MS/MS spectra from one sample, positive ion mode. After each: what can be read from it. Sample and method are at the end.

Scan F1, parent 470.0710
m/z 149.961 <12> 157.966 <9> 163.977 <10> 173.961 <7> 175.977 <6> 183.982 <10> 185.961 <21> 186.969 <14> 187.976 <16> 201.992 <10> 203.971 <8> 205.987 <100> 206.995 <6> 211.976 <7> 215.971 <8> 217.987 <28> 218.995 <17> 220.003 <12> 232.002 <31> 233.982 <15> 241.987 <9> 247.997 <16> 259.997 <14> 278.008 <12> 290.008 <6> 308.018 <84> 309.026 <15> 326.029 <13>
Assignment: Unassigned. Elutes at 0.6 min.

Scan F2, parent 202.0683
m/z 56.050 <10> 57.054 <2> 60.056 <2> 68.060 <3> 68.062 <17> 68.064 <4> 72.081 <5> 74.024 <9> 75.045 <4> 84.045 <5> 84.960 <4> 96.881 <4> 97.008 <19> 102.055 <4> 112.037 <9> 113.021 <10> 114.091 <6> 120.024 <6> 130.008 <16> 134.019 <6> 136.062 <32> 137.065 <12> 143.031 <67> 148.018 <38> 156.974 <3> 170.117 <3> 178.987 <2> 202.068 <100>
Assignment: Likely formula C6H13NO5 ([M+Na]+, ion C6H13NNaO5+). Class: Organooxygen compounds. Elutes at 0.6 min.
Peak formulas, by exact mass: 202.068 C6H13NNaO5+ (precursor); 143.031 C4H8NaO4+ (C2H5NO lost); 113.021 C3H6NaO3+ (C3H7NO2 lost); 112.037 C3H7NNaO2+ (C3H6O3 lost); 102.055 C4H8NO2+; 84.045 C4H6NO+; 75.045 C3H7O2+; 74.024 C2H4NO2+; 72.081 C4H10N+; 56.050 C3H6N+
Candidates for C6H13NO5 [M+Na]+, with the chance of each: Glucosamine, NC1C(O)OC(CO)C(O)C1O (35%); other (65%)

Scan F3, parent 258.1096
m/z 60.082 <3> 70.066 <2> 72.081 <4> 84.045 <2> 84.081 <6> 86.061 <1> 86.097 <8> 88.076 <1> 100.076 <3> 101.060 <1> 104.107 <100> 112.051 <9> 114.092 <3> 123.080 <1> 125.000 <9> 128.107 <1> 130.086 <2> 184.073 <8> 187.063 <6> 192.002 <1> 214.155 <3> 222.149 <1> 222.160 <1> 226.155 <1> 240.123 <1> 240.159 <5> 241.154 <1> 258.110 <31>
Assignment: C8H21NO6P, [M]+: Glycero-3-phosphocholine or an isomer (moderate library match). C(C[N+](C)(C)C)OP(=O)(O)OCC(O)CO. Class: Lipids and lipid-like molecules / Glycerophospholipids. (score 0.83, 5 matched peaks). Elutes at 0.6 min.
Peak formulas, by exact mass: 258.110 C8H21NO6P+ (precursor); 184.073 C5H15NO4P+ (C3H6O2 lost); 125.000 C2H6O4P+; 104.107 C5H14NO+; 86.097 C5H12N+; 60.082 C3H10N+

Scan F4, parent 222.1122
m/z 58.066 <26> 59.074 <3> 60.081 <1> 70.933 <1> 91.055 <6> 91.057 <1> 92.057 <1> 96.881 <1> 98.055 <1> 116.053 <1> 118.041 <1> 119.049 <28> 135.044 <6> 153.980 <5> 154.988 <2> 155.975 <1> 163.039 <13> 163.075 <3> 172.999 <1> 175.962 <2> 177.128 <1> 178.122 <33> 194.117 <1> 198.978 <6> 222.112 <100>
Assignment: Ion formula C12H16NO3+; adduct and structure open. Elutes at 0.3 min.
Peak formulas, by exact mass: 222.112 C12H16NO3+ (precursor); 178.122 C11H16NO+ (CO2 lost); 163.075 C10H11O2+ (C2H5NO lost); 163.039 C9H7O3+ (C3H9N lost); 135.044 C8H7O2+ (C4H9NO lost); 119.049 C8H7O+; 91.055 C7H7+; 58.066 C3H8N+
Candidates for C12H16NO3 [M]+, with the chance of each: C[N+](C)(C)CC(=O)c1ccc(C(=O)O)cc1 (in silico) (9%); C[N+](C)(C)C(C(=O)O)C(=O)c1ccccc1 (in silico) (7%); other (84%)

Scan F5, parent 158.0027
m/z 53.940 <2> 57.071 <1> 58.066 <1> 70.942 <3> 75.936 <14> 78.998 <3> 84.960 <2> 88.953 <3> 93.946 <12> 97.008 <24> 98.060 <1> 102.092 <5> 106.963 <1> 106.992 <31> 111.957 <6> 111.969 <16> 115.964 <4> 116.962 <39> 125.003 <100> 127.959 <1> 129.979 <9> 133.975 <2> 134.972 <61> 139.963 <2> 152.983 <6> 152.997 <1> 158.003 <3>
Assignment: Unassigned. Elutes at 0.5 min.

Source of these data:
Source given for the study: environmental samples
Acquired on: QExactive+
Material: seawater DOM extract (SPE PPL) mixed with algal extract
Treatment: algal extract only
Study: DOM LCMS Interlab Ring Trial - Lab 9
Keywords: Interlab DOM LCMS ring trial
